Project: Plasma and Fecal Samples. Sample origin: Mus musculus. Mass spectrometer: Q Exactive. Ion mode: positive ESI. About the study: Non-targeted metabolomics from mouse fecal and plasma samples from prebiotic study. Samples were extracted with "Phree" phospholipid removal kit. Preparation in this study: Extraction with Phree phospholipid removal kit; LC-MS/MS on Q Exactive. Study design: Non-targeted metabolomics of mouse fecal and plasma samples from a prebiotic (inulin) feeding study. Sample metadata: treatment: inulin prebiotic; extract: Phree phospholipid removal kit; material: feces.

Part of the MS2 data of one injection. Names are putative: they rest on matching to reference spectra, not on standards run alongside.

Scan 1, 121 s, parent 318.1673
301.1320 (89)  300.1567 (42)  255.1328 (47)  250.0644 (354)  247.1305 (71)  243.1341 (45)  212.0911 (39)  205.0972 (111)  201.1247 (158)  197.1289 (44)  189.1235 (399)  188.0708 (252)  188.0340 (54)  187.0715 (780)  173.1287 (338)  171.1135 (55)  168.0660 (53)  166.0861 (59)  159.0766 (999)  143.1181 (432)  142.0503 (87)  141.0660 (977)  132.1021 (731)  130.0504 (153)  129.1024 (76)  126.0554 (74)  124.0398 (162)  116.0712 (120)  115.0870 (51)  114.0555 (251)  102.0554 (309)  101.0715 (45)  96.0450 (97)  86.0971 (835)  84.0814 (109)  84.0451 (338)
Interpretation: Ion C13H24N3O6+, likely [M+H]+ of C13H23N3O6; structure open. (p = 0.98).
Peak formulas, by exact mass: 84.0451 C4H6NO+ | 84.0814 C5H10N+ | 86.0971 C5H12N+ | 96.0450 C5H6NO+ | 101.0715 C4H9N2O+ | 102.0554 C4H8NO2+ | 114.0555 C5H8NO2+ | 115.0870 C5H11N2O+ | 116.0712 C5H10NO2+ | 124.0398 C6H6NO2+ | 126.0554 C6H8NO2+ | 129.1024 C6H13N2O+ | 130.0504 C5H8NO3+ | 132.1021 C6H14NO2+ | 141.0660 C6H9N2O2+ | 142.0503 C6H8NO3+ | 143.1181 C7H15N2O+ | 159.0766 C6H11N2O3+ | 166.0861 C9H12NO2+ | 168.0660 C8H10NO3+ | 171.1135 C8H15N2O2+ | 173.1287 C8H17N2O2+ | 187.0715 C7H11N2O4+ | 188.0708 C11H10NO2+ | 189.1235 C8H17N2O3+ | 197.1289 C10H17N2O2+ | 201.1247 C9H17N2O3+ | 205.0972 C11H13N2O2+ | 243.1341 C11H19N2O4+ loss of C2H5NO2 | 247.1305 C10H19N2O5+ loss of C3H5NO | 300.1567 C13H22N3O5+ loss of H2O

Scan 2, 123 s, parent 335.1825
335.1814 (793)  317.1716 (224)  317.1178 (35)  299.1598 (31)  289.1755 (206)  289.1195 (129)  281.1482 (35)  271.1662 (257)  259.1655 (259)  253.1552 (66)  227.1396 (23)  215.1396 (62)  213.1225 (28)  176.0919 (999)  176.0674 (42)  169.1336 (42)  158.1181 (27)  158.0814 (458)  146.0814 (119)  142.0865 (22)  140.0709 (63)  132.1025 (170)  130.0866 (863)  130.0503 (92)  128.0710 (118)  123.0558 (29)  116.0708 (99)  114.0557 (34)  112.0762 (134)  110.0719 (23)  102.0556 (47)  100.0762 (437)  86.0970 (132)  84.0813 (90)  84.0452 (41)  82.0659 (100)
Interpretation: Ion C14H27N2O7+, likely [M+H]+ of C14H26N2O7; structure open. Likely class: Carboxylic acids and derivatives. (p = 0.98).
Peak formulas, by exact mass: 82.0659 C5H8N+ | 84.0452 C4H6NO+ | 84.0813 C5H10N+ | 86.0970 C5H12N+ | 100.0762 C5H10NO+ | 102.0556 C4H8NO2+ | 112.0762 C6H10NO+ | 116.0708 C5H10NO2+ | 128.0710 C6H10NO2+ | 130.0503 C5H8NO3+ | 130.0866 C6H12NO2+ | 132.1025 C6H14NO2+ | 140.0709 C7H10NO2+ | 146.0814 C6H12NO3+ | 158.0814 C7H12NO3+ | 169.1336 C9H17N2O+ | 176.0919 C7H14NO4+ | 215.1396 C10H19N2O3+ | 253.1552 C13H21N2O3+ loss of CH6O4 | 259.1655 C12H23N2O4+ loss of C2H4O3 | 271.1662 C13H23N2O4+ loss of CH2O2 + H2O | 289.1755 C13H25N2O5+ loss of CH2O2 | 317.1716 C14H25N2O6+ loss of H2O | 335.1814 C14H27N2O7+ precursor

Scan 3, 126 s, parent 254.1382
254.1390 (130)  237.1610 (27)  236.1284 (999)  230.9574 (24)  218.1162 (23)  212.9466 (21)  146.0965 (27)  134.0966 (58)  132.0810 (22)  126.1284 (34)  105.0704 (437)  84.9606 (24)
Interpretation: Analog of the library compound (OCC(O)CNCC(O)c1ccccc1); mass difference +42.0106, +C2H2O. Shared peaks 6, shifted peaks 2. That gives C13H19NO4 ([M+H]+). Treat the relationship as a lead only.
Peak formulas, by exact mass: 105.0704 C8H9+ | 132.0810 C9H10N+ | 134.0966 C9H12N+ | 146.0965 C10H12N+ | 236.1284 C13H18NO3+ loss of H2O | 254.1390 C13H20NO4+ precursor

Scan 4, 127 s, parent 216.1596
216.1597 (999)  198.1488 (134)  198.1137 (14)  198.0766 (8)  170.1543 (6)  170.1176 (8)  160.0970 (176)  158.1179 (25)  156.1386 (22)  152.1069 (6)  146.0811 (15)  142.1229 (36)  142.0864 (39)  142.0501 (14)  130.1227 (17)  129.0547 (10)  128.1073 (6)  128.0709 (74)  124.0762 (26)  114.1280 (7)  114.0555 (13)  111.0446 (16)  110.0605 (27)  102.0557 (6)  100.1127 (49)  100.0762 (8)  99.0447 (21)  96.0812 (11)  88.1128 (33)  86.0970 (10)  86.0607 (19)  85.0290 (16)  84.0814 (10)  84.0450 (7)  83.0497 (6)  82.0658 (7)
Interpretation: Ion C11H22NO3+, likely [M+H]+ of C11H21NO3; structure open. (p = 0.71).
Peak formulas, by exact mass: 84.0814 C5H10N+ | 85.0290 C4H5O2+ | 86.0607 C4H8NO+ | 86.0970 C5H12N+ | 88.1128 C5H14N+ | 96.0812 C6H10N+ | 99.0447 C5H7O2+ | 100.0762 C5H10NO+ | 100.1127 C6H14N+ | 110.0605 C6H8NO+ | 111.0446 C6H7O2+ | 114.0555 C5H8NO2+ | 128.0709 C6H10NO2+ loss of C5H12O | 129.0547 C6H9O3+ loss of C5H13N | 130.1227 C7H16NO+ loss of C4H6O2 | 142.0864 C7H12NO2+ loss of C4H10O | 142.1229 C8H16NO+ loss of C3H6O2 | 146.0811 C6H12NO3+ loss of C5H10 | 156.1386 C9H18NO+ loss of C2H4O2 | 158.1179 C8H16NO2+ loss of C3H6O | 160.0970 C7H14NO3+ loss of C4H8 | 170.1176 C9H16NO2+ loss of C2H6O | 198.1488 C11H20NO2+ loss of H2O | 216.1597 C11H22NO3+ precursor

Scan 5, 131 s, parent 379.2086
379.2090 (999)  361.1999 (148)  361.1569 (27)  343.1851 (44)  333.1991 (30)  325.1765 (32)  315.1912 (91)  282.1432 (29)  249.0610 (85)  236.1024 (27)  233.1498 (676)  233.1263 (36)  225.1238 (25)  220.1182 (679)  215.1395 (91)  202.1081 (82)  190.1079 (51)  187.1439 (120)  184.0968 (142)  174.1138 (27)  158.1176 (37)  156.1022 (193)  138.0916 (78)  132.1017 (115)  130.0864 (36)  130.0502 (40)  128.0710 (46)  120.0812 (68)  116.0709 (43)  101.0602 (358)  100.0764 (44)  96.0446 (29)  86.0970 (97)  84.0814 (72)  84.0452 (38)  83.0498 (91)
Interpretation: Ion C16H31N2O8+, likely [M+H]+ of C16H30N2O8; structure open. (p = 0.98).
Peak formulas, by exact mass: 83.0498 C5H7O+ | 84.0452 C4H6NO+ | 84.0814 C5H10N+ | 86.0970 C5H12N+ | 96.0446 C5H6NO+ | 100.0764 C5H10NO+ | 101.0602 C5H9O2+ | 116.0709 C5H10NO2+ | 120.0812 C8H10N+ | 128.0710 C6H10NO2+ | 130.0502 C5H8NO3+ | 130.0864 C6H12NO2+ | 132.1017 C6H14NO2+ | 138.0916 C8H12NO+ | 156.1022 C8H14NO2+ | 158.1176 C8H16NO2+ | 184.0968 C9H14NO3+ | 187.1439 C9H19N2O2+ | 190.1079 C8H16NO4+ | 202.1081 C9H16NO4+ | 215.1395 C10H19N2O3+ | 220.1182 C9H18NO5+ | 233.1498 C10H21N2O4+ | 249.0610 C9H13O8+ | 315.1912 C15H27N2O5+ loss of CH2O2 + H2O | 325.1765 C16H25N2O5+ loss of 3 H2O | 379.2090 C16H31N2O8+ precursor

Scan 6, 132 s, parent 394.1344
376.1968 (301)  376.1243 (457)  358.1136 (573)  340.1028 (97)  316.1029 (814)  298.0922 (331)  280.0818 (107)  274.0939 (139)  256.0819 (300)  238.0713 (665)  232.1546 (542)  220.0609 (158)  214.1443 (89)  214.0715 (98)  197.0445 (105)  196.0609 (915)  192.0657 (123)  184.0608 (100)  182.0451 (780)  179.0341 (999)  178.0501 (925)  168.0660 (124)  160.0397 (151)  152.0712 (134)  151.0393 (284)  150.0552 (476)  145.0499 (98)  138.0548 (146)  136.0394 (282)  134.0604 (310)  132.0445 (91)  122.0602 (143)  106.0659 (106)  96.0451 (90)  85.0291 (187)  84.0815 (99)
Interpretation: Composition C15H24NO11+; not identified further. (p = 1.00).
Peak formulas, by exact mass: 84.0815 C5H10N+ | 85.0291 C4H5O2+ | 96.0451 C5H6NO+ | 106.0659 C7H8N+ | 122.0602 C7H8NO+ | 132.0445 C8H6NO+ | 134.0604 C8H8NO+ | 136.0394 C7H6NO2+ | 138.0548 C7H8NO2+ | 145.0499 C6H9O4+ | 150.0552 C8H8NO2+ | 151.0393 C8H7O3+ | 152.0712 C8H10NO2+ | 160.0397 C9H6NO2+ | 168.0660 C8H10NO3+ | 178.0501 C9H8NO3+ | 179.0341 C9H7O4+ | 182.0451 C8H8NO4+ | 184.0608 C8H10NO4+ | 192.0657 C10H10NO3+ | 196.0609 C9H10NO4+ | 197.0445 C9H9O5+ | 214.0715 C9H12NO5+ | 214.1443 C11H20NO3+ | 232.1546 C11H22NO4+ | 256.0819 C11H14NO6+ | 274.0939 C11H16NO7+ | 280.0818 C13H14NO6+ | 298.0922 C13H16NO7+ loss of C2H8O4 | 316.1029 C13H18NO8+ loss of C2H6O3 | 340.1028 C15H18NO8+ loss of 3 H2O | 358.1136 C15H20NO9+ loss of 2 H2O | 376.1243 C15H22NO10+ loss of H2O

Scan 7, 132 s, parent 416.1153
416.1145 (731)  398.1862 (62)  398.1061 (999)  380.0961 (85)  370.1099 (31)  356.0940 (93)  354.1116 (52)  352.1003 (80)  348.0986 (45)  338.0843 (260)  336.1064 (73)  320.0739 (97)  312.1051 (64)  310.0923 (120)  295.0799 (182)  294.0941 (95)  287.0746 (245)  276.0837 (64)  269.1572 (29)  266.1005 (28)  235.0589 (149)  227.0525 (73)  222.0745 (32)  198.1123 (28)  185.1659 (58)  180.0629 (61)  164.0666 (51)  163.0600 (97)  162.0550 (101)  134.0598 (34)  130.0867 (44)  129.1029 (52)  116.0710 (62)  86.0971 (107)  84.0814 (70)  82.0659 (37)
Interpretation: Ion C15H23NNaO11+, likely [M+Na]+ of C15H23NO11; structure open. (p = 0.98).
Possible structures for C15H23NO11 [M+Na]+ (probability): CC(=O)NC1C(O)CC(O)(C(=O)O)OC1C(OC(C)=O)C(O)COC(C)=O: 0.17 | CC(=O)NC1C(O)CC(O)(C(=O)O)OC1C(O)C(COC(C)=O)OC(C)=O: 0.07 | CC(=O)NC(C(O)CC(=O)C(=O)O)C(O)C(OC(C)=O)C(O)COC(C)=O: 0.05 | CC(=O)NC1C(C(O)C(O)CO)OC(O)(C(=O)O)C(C(C)=O)(C(C)=O)C1O: 0.03 | something else: 0.68
Peak formulas, by exact mass: 84.0814 C5H10N+ | 86.0971 C5H12N+ | 116.0710 C5H10NO2+ | 130.0867 C6H12NO2+ | 162.0550 C9H8NO2+ | 163.0600 C6H11O5+ | 180.0629 C7H11NNaO3+ | 227.0525 C8H12NaO6+ | 235.0589 C10H12NaO5+ | 276.0837 C12H15NNaO5+ | 287.0746 C10H16NaO8+ | 294.0941 C12H17NNaO6+ | 295.0799 C12H16NaO7+ | 310.0923 C14H16NO7+ | 312.1051 C12H19NNaO7+ | 336.1064 C14H19NNaO7+ loss of CH4O4 | 338.0843 C13H17NNaO8+ loss of C2H6O3 | 352.1003 C14H19NNaO8+ loss of CH2O2 + H2O | 356.0940 C13H19NNaO9+ loss of C2H4O2 | 398.1061 C15H21NNaO10+ loss of H2O | 416.1145 C15H23NNaO11+ precursor

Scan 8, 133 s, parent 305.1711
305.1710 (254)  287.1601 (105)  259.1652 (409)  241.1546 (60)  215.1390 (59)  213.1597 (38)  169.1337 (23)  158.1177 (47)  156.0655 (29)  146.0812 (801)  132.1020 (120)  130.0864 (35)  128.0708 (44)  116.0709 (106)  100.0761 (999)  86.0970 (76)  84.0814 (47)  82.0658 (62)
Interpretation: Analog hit: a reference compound | CC(NC(C(=O)O)C(C)O)C(=O)O | [M+H]+ | delta +113.0841 | +C6H11NO. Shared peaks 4, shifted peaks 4. So [M+H]+ of C13H24N2O6. The link is tentative.
Peak formulas, by exact mass: 82.0658 C5H8N+ | 84.0814 C5H10N+ | 100.0761 C5H10NO+ | 128.0708 C6H10NO2+ | 146.0812 C6H12NO3+ | 156.0655 C7H10NO3+ | 169.1337 C9H17N2O+ | 213.1597 C11H21N2O2+ loss of C2H4O4 | 215.1390 C10H19N2O3+ loss of C3H6O3 | 241.1546 C12H21N2O3+ loss of CH2O2 + H2O | 259.1652 C12H23N2O4+ loss of CH2O2 | 287.1601 C13H23N2O5+ loss of H2O | 305.1710 C13H25N2O6+ precursor

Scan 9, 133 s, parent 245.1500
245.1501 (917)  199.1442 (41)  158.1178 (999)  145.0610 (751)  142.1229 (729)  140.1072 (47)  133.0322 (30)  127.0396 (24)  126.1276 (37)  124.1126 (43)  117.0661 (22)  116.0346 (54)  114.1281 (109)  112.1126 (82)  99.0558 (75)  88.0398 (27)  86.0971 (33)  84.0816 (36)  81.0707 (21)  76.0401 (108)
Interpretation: Ion C11H21N2O4+, likely [M+H]+ of C11H20N2O4; structure open. (p = 0.89).
Peak formulas, by exact mass: 76.0401 C2H6NO2+ | 99.0558 C4H7N2O+ | 112.1126 C7H14N+ | 114.1281 C7H16N+ | 116.0346 C4H6NO3+ | 124.1126 C8H14N+ | 140.1072 C8H14NO+ | 142.1229 C8H16NO+ | 145.0610 C5H9N2O3+ | 158.1178 C8H16NO2+ loss of C3H5NO2 | 199.1442 C10H19N2O2+ loss of CH2O2 | 245.1501 C11H21N2O4+ precursor

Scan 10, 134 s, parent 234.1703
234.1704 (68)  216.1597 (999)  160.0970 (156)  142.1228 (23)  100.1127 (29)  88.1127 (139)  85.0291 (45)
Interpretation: Ion C11H24NO4+, likely [M+H]+ of C11H23NO4; structure open. (p = 0.95).
Possible structures for C11H23NO4 [M+H]+ (probability): 3,4,5-trihydroxy-2-(pentylamino)hexanal, CCCCCNC(C=O)C(O)C(O)C(C)O: 0.09 | Sinbaglustat, CCCCCN1CC(O)C(O)C(O)C1CO: 0.09 | something else: 0.82
Peak formulas, by exact mass: 85.0291 C4H5O2+ | 88.1127 C5H14N+ | 160.0970 C7H14NO3+ loss of C4H10O | 216.1597 C11H22NO3+ loss of H2O | 234.1704 C11H24NO4+ precursor

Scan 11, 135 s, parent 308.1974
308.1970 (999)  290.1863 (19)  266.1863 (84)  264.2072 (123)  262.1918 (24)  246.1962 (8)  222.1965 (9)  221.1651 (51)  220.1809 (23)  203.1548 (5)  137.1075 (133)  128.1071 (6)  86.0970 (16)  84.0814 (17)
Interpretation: Ion C16H26N3O3+, likely [M+H]+ of C16H25N3O3; structure open. (p = 0.93).
Possible structures for C16H25N3O3 [M+H]+ (probability): CC(=O)NC(CCCCNCCCc1cccnc1)C(=O)O (in silico): 0.15 | CC(=O)NC(CCCCN=c1cc(C)n(C)c(C)c1)C(=O)O (in silico): 0.03 | something else: 0.82
Peak formulas, by exact mass: 84.0814 C5H10N+ | 86.0970 C5H12N+ | 128.1071 C7H14NO+ | 137.1075 C8H13N2+ | 220.1809 C13H22N3+ loss of C3H4O3 | 221.1651 C13H21N2O+ loss of C3H5NO2 | 222.1965 C13H24N3+ loss of C3H2O3 | 246.1962 C15H24N3+ loss of CH2O3 | 262.1918 C15H24N3O+ loss of CH2O2 | 264.2072 C15H26N3O+ loss of CO2 | 266.1863 C14H24N3O2+ loss of C2H2O | 290.1863 C16H24N3O2+ loss of H2O | 308.1970 C16H26N3O3+ precursor

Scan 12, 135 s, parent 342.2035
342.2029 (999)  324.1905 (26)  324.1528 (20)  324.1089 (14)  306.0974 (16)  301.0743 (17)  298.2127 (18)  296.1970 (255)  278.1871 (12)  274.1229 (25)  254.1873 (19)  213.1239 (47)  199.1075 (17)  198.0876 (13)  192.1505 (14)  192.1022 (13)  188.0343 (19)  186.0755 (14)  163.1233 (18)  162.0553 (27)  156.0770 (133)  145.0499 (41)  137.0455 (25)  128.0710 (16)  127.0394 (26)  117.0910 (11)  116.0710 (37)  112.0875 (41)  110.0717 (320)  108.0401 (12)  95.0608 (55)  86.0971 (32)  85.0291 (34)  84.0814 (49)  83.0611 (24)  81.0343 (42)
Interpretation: Ion formula probably C16H28N3O5+. (p = 0.80).
Peak formulas, by exact mass: 81.0343 C5H5O+ | 83.0611 C4H7N2+ | 84.0814 C5H10N+ | 85.0291 C4H5O2+ | 86.0971 C5H12N+ | 95.0608 C5H7N2+ | 110.0717 C5H8N3+ | 112.0875 C5H10N3+ | 116.0710 C5H10NO2+ | 127.0394 C6H7O3+ | 128.0710 C6H10NO2+ | 137.0455 C4H9O5+ | 145.0499 C6H9O4+ | 156.0770 C6H10N3O2+ | 162.0553 C9H8NO2+ | 163.1233 C10H15N2+ | 186.0755 C8H12NO4+ | 188.0343 C10H6NO3+ | 192.1022 C11H14NO2+ | 192.1505 C11H18N3+ | 198.0876 C8H12N3O3+ | 199.1075 C9H15N2O3+ | 213.1239 C10H17N2O3+ | 254.1873 C13H24N3O2+ loss of C3H4O3 | 296.1970 C15H26N3O3+ loss of CH2O2 | 298.2127 C15H28N3O3+ loss of CO2 | 342.2029 C16H28N3O5+ precursor

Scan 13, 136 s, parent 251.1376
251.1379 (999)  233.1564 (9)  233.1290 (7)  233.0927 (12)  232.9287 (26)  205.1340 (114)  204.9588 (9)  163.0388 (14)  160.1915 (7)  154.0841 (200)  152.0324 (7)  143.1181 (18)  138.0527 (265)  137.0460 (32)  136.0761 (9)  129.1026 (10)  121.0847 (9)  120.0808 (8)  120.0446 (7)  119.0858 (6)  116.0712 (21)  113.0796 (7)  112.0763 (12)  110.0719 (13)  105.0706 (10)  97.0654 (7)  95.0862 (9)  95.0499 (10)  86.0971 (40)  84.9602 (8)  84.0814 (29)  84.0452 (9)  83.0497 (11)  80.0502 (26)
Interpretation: Ion C11H20N2NaO3+, likely [M+Na]+ of C11H20N2O3; structure open. Likely class: Carboxylic acids and derivatives. (p = 0.94).
Possible structures for C11H20N2O3 [M+Na]+ (probability): Leucylproline, CC(C)CC(N)C(=O)N1CCCC1C(=O)O: 0.14 | H-Ile-Pro-OH, CCC(C)C(N)C(=O)N1CCCC1C(=O)O: 0.08 | Pro-ile, CCC(C)C(NC(=O)C1CCCN1)C(=O)O: 0.06 | something else: 0.72
Peak formulas, by exact mass: 80.0502 C5H6N+ | 83.0497 C5H7O+ | 84.0814 C5H10N+ | 86.0971 C5H12N+ | 112.0763 C6H10NO+ | 116.0712 C5H10NO2+ | 138.0527 C5H9NNaO2+ | 143.1181 C7H15N2O+ | 154.0841 C6H13NNaO2+ loss of C5H7NO | 251.1379 C11H20N2NaO3+ precursor

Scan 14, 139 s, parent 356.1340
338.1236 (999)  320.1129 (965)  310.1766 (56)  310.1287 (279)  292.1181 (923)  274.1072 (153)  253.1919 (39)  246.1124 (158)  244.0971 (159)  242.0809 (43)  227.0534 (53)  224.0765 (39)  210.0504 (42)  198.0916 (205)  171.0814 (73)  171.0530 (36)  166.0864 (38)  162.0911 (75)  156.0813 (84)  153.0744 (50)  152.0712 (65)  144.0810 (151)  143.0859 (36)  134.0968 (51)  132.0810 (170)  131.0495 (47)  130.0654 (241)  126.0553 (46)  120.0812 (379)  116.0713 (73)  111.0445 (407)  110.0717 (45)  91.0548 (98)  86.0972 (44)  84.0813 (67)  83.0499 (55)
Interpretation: Ion C16H22NO8+, likely [M+H]+ of C16H21NO8; structure open. (p = 0.99).
Possible structures for C16H21NO8 [M+H]+ (probability): COC1C(C(=O)NC(Cc2ccccc2)C(=O)O)OC(O)C(O)C1O (in silico): 0.10 | COC1C(O)OC(C(=O)NC(Cc2ccccc2)C(=O)O)C(O)C1O (in silico): 0.03 | something else: 0.87
Peak formulas, by exact mass: 83.0499 C5H7O+ | 84.0813 C5H10N+ | 86.0972 C5H12N+ | 91.0548 C7H7+ | 111.0445 C6H7O2+ | 116.0713 C5H10NO2+ | 120.0812 C8H10N+ | 126.0553 C6H8NO2+ | 130.0654 C9H8N+ | 131.0495 C9H7O+ | 132.0810 C9H10N+ | 134.0968 C9H12N+ | 144.0810 C10H10N+ | 152.0712 C8H10NO2+ | 156.0813 C11H10N+ | 162.0911 C10H12NO+ | 171.0814 C12H11O+ | 198.0916 C13H12NO+ | 242.0809 C14H12NO3+ | 244.0971 C14H14NO3+ | 246.1124 C14H16NO3+ | 274.1072 C15H16NO4+ loss of CH6O4 | 292.1181 C15H18NO5+ loss of CH2O2 + H2O | 310.1287 C15H20NO6+ loss of CH2O2 | 320.1129 C16H18NO6+ loss of 2 H2O | 338.1236 C16H20NO7+ loss of H2O

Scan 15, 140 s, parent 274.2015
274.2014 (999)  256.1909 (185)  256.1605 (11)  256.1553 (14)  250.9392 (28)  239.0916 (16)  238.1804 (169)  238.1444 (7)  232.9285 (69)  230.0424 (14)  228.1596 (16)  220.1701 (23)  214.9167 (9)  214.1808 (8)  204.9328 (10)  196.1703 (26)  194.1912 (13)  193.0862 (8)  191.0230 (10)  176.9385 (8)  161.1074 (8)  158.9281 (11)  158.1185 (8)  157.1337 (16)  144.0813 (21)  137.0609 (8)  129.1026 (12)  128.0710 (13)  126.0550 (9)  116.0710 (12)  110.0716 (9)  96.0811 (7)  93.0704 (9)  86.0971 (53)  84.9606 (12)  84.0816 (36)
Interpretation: Ion C14H28NO4+, likely [M+H]+ of C14H27NO4; structure open. (p = 0.92).
Peak formulas, by exact mass: 84.0816 C5H10N+ | 86.0971 C5H12N+ | 93.0704 C7H9+ | 116.0710 C5H10NO2+ | 126.0550 C6H8NO2+ | 128.0710 C6H10NO2+ | 137.0609 C8H9O2+ | 144.0813 C10H10N+ | 158.1185 C8H16NO2+ | 194.1912 C13H24N+ loss of CH4O4 | 196.1703 C12H22NO+ loss of C2H6O3 | 214.1808 C12H24NO2+ loss of C2H4O2 | 220.1701 C14H22NO+ loss of 3 H2O | 228.1596 C12H22NO3+ loss of C2H6O | 238.1804 C14H24NO2+ loss of 2 H2O | 256.1909 C14H26NO3+ loss of H2O | 274.2014 C14H28NO4+ precursor

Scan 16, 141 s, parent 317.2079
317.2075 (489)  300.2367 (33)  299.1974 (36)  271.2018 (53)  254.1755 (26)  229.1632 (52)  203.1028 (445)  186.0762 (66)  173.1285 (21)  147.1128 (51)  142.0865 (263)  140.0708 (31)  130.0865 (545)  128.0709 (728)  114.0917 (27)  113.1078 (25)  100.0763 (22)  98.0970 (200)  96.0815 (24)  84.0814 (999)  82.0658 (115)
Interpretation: Ion C15H29N2O5+, likely [M+H]+ of C15H28N2O5; structure open. Likely class: Carboxylic acids and derivatives. (p = 0.87).
Peak formulas, by exact mass: 82.0658 C5H8N+ | 84.0814 C5H10N+ | 98.0970 C6H12N+ | 128.0709 C6H10NO2+ | 130.0865 C6H12NO2+ | 142.0865 C7H12NO2+ | 147.1128 C6H15N2O2+ | 186.0762 C8H12NO4+ | 203.1028 C8H15N2O4+ | 271.2018 C14H27N2O3+ loss of CH2O2 | 317.2075 C15H29N2O5+ precursor

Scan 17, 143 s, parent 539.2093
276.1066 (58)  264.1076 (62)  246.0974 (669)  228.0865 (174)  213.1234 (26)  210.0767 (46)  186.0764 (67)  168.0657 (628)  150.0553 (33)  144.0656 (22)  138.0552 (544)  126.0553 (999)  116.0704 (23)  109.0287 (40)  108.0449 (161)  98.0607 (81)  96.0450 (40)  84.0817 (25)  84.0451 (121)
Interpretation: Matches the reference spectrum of (DAG)(NAM)-None. Formula C21H34N2O14, ion [M+H]+, structure CC(=O)NC1C(OC2C(CO)OC(O)C(NC(C)=O)C2OC(C)C(=O)O)OC(COC(C)=O)C(O)C1O.
Peak formulas, by exact mass: 84.0451 C4H6NO+ | 108.0449 C6H6NO+ | 126.0553 C6H8NO2+ | 138.0552 C7H8NO2+ | 168.0657 C8H10NO3+ | 228.0865 C10H14NO5+ | 246.0974 C10H16NO6+ (piece *C1OC(COC(C)=O)C(O)C(O)C1NC(C)=O)

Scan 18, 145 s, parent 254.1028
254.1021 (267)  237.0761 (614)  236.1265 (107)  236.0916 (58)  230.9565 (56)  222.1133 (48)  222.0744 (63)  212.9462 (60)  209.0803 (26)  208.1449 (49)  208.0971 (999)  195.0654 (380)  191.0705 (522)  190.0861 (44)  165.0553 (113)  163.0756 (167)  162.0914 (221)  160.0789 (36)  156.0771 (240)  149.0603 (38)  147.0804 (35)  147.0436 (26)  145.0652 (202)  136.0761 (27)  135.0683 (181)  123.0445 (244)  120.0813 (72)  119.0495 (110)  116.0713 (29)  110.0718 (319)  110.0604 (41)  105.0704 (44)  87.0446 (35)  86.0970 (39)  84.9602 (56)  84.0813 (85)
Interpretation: Composition C12H16NO5+; not identified further. Likely class: Carboxylic acids and derivatives. (p = 1.00).
Peak formulas, by exact mass: 84.0813 C5H10N+ | 105.0704 C8H9+ | 110.0604 C6H8NO+ | 119.0495 C8H7O+ | 120.0813 C8H10N+ | 123.0445 C7H7O2+ | 135.0683 C8H9NO+• | 145.0652 C10H9O+ | 162.0914 C10H12NO+ loss of C2H4O4 | 163.0756 C10H11O2+ loss of C2H5NO3 | 165.0553 C9H9O3+ loss of C3H7NO2 | 190.0861 C11H12NO2+ loss of CH2O2 + H2O | 191.0705 C11H11O3+ loss of CH5NO2 | 195.0654 C10H11O4+ loss of C2H5NO | 208.0971 C11H14NO3+ loss of CH2O2 | 236.0916 C12H14NO4+ loss of H2O | 237.0761 C12H13O5+ loss of NH3 | 254.1021 C12H16NO5+ precursor
